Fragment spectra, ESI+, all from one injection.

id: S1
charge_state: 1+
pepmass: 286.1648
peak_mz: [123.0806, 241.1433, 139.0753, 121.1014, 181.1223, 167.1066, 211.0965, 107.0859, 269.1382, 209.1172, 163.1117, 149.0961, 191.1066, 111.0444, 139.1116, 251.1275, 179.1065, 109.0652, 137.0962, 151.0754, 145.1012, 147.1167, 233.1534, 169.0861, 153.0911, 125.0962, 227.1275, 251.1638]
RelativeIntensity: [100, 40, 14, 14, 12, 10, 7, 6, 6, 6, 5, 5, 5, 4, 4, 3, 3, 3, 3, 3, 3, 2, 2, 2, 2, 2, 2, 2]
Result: Assigned ions: 241.1433 C13H21O4+, 181.1223 C11H17O2+, 167.1066 C10H15O2+, 139.0753 C8H11O2+. The ion is C14H24NO5+. (p = 1.00). Eluted at 6.7 min.

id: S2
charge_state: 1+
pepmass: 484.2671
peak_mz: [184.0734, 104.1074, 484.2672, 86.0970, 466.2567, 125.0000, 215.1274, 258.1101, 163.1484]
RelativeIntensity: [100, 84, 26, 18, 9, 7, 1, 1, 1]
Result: Likely formula C21H42NO9P ([M+H]+, ion C21H43NO9P+). Class: Glycerophospholipids. (p = 0.97). Eluted at 6.5 min.

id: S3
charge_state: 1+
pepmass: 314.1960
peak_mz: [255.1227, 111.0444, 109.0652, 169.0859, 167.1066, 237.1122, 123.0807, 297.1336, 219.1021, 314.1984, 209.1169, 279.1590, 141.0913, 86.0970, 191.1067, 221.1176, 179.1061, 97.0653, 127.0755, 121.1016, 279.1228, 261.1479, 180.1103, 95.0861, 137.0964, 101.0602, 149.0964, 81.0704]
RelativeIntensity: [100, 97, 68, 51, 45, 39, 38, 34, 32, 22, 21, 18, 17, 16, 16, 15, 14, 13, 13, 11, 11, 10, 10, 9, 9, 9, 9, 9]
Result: Likely formula C16H24O5 ([M+NH4]+, ion C16H28NO5+). (p = 0.91). Eluted at 6.6 min.

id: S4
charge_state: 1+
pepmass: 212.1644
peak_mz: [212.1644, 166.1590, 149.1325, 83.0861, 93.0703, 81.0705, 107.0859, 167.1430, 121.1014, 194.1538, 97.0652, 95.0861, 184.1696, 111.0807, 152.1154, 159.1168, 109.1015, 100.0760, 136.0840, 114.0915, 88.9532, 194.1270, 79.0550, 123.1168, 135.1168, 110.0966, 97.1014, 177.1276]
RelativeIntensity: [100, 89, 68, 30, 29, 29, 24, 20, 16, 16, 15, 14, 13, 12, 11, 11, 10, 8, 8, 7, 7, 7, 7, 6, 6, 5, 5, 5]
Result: The ion is C12H22NO2+. (p = 1.00). Eluted at 6.5 min.

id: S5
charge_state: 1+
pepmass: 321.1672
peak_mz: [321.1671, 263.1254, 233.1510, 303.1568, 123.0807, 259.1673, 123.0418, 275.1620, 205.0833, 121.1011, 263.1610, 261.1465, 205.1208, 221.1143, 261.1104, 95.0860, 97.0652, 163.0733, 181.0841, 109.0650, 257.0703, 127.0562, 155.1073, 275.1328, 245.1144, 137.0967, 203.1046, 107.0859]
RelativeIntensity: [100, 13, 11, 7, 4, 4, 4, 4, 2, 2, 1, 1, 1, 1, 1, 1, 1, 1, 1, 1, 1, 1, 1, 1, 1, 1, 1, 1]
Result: Peaks explained: 303.1568 C16H24NaO4+, 263.1254 C13H20NaO4+, 233.1510 C13H22NaO2+. Likely formula C16H26O5 ([M+Na]+, ion C16H26NaO5+). (p = 0.90). Eluted at 7.1 min.

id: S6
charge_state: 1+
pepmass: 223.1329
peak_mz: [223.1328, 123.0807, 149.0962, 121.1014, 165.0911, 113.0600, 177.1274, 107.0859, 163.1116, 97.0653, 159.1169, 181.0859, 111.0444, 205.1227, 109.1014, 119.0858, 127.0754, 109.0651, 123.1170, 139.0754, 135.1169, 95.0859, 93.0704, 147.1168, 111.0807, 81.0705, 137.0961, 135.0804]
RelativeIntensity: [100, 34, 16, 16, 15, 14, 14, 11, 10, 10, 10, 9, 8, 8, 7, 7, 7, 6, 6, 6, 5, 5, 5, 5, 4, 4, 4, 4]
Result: Fragment formulas: 177.1274 C12H17O+, 165.0911 C10H13O2+, 149.0962 C10H13O+, 107.0859 C8H11+. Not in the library, but it fragments like 1,2-Dihydro-alpha-santonin (CC1=C2C3OC(=O)C(C)C3CCC2(C)CCC1=O) offset by -26.0157 = -C2H2. That gives C13H18O3 ([M+H]+). Treat the relationship as a lead only. Eluted at 7.1 min.

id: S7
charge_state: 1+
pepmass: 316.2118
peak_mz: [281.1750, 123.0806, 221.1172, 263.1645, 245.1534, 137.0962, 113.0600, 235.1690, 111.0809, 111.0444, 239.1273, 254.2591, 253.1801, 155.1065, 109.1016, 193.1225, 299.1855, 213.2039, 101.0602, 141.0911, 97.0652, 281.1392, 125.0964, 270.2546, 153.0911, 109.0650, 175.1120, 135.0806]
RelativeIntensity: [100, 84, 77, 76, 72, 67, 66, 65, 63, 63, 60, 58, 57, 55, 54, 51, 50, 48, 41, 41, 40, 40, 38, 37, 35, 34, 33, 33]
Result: Fragment formulas: 281.1750 C16H25O4+, 263.1645 C16H23O3+, 221.1172 C13H17O3+, 113.0600 C6H9O2+, 111.0809 C7H11O+, 111.0444 C6H7O2+. Likely formula C16H26O5 ([M+NH4]+, ion C16H30NO5+). (p = 0.99). Eluted at 7.0 min.

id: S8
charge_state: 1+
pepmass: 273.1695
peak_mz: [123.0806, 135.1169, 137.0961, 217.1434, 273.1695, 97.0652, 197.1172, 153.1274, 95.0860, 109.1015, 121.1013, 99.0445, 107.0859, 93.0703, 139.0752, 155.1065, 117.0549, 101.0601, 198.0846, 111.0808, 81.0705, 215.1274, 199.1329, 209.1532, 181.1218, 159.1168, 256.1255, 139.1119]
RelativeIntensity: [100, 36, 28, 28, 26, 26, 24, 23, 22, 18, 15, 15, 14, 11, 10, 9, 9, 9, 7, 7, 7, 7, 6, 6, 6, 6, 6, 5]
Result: The ion is C14H25O5+. (p = 0.91). Eluted at 6.4 min.

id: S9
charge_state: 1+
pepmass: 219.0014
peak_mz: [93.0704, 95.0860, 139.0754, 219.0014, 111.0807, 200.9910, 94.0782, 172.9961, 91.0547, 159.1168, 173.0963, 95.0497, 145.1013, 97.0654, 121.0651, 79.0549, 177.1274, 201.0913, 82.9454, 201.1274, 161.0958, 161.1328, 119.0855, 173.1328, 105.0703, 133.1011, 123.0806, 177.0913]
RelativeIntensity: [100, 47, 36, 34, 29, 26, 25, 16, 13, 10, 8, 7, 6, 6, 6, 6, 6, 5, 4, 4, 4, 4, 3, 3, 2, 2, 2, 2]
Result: Likely formula C8H11BrO2 ([M+H]+, ion C8H12BrO2+). (p = 0.94). Eluted at 6.7 min.

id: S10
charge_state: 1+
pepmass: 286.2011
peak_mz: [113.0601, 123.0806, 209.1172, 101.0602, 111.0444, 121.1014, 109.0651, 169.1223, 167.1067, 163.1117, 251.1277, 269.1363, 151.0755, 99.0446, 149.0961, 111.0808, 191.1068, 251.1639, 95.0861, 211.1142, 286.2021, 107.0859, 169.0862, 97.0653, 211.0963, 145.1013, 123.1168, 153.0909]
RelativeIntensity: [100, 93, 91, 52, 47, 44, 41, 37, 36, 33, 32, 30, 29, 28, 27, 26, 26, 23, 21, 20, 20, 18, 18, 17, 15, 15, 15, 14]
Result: Likely formula C15H24O4 ([M+NH4]+, ion C15H28NO4+). (p = 0.99). Eluted at 6.3 min.

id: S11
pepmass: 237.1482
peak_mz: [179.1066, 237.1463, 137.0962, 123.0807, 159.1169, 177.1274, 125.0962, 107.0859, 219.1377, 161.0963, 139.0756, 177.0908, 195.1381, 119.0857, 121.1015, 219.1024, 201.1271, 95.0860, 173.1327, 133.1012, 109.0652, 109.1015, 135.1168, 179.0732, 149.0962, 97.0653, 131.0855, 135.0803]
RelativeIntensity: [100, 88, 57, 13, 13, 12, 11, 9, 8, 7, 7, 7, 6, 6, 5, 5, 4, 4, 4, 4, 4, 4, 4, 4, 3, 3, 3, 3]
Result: Unknown. Eluted at 6.3 min.

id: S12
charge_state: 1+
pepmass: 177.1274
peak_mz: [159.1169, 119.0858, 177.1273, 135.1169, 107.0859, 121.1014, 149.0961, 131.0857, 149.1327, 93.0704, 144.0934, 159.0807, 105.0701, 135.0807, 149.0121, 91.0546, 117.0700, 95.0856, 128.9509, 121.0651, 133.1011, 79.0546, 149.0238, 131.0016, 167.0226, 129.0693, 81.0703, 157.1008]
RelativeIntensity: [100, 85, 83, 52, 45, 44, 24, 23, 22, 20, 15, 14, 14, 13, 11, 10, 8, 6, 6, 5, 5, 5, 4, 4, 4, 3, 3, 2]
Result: The ion is C12H17O+. (p = 1.00). Eluted at 6.6 min.

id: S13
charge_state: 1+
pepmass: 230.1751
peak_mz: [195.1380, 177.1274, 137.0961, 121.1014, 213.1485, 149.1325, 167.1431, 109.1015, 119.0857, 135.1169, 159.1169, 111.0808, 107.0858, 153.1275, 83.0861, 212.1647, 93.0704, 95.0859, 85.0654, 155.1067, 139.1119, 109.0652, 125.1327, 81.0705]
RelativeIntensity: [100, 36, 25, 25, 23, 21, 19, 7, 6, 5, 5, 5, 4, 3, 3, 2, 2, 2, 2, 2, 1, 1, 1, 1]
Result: Level 3: related to the [M+NH4]+ ion of 2-((1S)-1-Hydroxypentyl)-4-methoxy-2,3-dihydropyran-6-one, CCCCC(O)C1CC(OC)=CC(=O)O1, with +CH2 -O (-1.9793 Da). That gives C12H20O3 ([M+NH4]+). The scaffold is a hypothesis. Eluted at 6.9 min.

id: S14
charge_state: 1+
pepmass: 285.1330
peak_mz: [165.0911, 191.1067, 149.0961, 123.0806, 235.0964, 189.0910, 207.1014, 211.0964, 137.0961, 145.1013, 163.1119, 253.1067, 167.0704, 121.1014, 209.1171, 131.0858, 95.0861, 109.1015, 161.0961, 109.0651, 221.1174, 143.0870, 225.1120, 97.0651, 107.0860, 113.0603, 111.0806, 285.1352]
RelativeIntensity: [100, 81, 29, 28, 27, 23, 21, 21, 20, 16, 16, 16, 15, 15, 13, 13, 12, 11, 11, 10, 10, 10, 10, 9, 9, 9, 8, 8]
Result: Likely formula C14H20O6 ([M+H]+, ion C14H21O6+). (p = 0.90). Eluted at 6.8 min.

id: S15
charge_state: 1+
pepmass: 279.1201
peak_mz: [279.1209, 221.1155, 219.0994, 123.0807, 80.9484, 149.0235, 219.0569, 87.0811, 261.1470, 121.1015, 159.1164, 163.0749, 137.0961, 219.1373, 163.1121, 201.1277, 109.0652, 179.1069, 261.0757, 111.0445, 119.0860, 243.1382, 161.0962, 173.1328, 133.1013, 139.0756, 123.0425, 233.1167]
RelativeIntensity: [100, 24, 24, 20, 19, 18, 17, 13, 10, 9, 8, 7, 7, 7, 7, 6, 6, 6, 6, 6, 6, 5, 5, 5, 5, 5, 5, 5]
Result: The ion is C13H20NaO5+. This ion alone may not settle the call. (p = 0.97). Eluted at 6.6 min.

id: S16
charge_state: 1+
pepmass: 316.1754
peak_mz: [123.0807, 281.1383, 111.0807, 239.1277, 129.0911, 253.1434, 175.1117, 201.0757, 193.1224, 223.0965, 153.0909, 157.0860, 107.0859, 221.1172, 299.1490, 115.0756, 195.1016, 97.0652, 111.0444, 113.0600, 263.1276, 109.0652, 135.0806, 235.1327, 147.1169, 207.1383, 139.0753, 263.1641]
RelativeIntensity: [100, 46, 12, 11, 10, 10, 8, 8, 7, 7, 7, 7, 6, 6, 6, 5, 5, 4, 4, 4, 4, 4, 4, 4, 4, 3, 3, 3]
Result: Likely formula C15H22O6 ([M+NH4]+, ion C15H26NO6+). (p = 0.99). Eluted at 6.2 min.

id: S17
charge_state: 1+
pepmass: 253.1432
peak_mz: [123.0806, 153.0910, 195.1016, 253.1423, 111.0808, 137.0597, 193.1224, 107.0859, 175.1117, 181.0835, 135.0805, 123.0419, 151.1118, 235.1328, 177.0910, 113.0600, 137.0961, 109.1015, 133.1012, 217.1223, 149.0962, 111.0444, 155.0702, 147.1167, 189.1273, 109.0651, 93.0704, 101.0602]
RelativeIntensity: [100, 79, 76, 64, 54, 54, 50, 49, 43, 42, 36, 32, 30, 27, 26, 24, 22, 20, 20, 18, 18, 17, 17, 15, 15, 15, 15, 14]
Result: No confident match or formula. Eluted at 6.2 min.

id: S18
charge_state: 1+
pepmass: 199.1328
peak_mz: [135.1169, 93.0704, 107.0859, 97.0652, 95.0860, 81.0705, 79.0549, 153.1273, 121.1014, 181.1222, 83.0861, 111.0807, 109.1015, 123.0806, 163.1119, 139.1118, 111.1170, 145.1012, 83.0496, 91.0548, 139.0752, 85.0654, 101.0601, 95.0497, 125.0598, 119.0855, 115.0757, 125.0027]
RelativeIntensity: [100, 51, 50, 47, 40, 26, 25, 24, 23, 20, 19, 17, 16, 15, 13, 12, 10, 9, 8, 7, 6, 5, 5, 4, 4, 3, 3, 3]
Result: Assigned ions: 135.1169 C10H15+, 107.0859 C8H11+, 97.0652 C6H9O+, 93.0704 C7H9+. Likely formula C11H18O3 ([M+H]+, ion C11H19O3+). (p = 0.74). Eluted at 7.0 min.

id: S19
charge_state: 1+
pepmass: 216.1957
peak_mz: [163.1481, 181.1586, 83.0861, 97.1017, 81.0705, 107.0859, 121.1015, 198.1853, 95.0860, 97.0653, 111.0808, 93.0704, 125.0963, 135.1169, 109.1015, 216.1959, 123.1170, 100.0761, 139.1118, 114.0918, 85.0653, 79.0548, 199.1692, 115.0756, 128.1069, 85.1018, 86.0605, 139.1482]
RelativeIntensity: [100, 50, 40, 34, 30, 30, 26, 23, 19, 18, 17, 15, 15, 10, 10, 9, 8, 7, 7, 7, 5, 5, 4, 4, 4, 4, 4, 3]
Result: The ion is C12H26NO2+. (p = 1.00). Eluted at 6.7 min.

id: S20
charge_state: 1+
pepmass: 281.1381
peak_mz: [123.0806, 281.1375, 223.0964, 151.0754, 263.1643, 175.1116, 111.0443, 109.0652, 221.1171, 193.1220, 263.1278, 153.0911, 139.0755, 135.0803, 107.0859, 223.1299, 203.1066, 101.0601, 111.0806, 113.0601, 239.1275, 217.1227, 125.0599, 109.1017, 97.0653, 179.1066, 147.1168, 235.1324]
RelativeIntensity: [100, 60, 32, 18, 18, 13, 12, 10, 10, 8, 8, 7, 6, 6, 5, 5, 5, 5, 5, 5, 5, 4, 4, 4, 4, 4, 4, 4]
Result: No annotation. Eluted at 6.2 min.

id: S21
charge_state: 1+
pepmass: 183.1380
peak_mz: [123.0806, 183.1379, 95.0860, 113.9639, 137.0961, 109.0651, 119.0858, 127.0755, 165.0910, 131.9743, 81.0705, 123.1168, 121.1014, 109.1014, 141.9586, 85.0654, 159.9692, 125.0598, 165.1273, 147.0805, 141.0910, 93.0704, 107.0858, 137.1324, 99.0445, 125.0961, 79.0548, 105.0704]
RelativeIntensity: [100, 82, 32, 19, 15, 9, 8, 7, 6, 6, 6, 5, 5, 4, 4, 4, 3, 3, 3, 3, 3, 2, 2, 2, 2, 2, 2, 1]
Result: Main product ions: 119.0858 C9H11+, 109.0651 C7H9O+, 95.0860 C7H11+. The ion is C11H19O2+. (p = 1.00). Eluted at 6.4 min.

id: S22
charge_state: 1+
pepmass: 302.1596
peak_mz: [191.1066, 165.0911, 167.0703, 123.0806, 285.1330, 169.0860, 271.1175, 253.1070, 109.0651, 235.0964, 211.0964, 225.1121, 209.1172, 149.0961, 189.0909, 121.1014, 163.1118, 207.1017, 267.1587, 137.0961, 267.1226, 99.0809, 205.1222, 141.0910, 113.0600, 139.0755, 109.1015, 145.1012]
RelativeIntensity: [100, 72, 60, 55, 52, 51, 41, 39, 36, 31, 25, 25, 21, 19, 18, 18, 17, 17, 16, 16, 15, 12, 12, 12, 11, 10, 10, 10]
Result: Fragments: 253.1070 C13H17O5+, 191.1066 C12H15O2+, 169.0860 C9H13O3+, 167.0703 C9H11O3+, 165.0911 C10H13O2+, 109.0651 C7H9O+. Likely formula C14H20O6 ([M+NH4]+, ion C14H24NO6+). (p = 0.99). Eluted at 6.9 min.

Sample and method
MS platform: Q Exactive
Run type: blank
Method: positive mode
Dataset: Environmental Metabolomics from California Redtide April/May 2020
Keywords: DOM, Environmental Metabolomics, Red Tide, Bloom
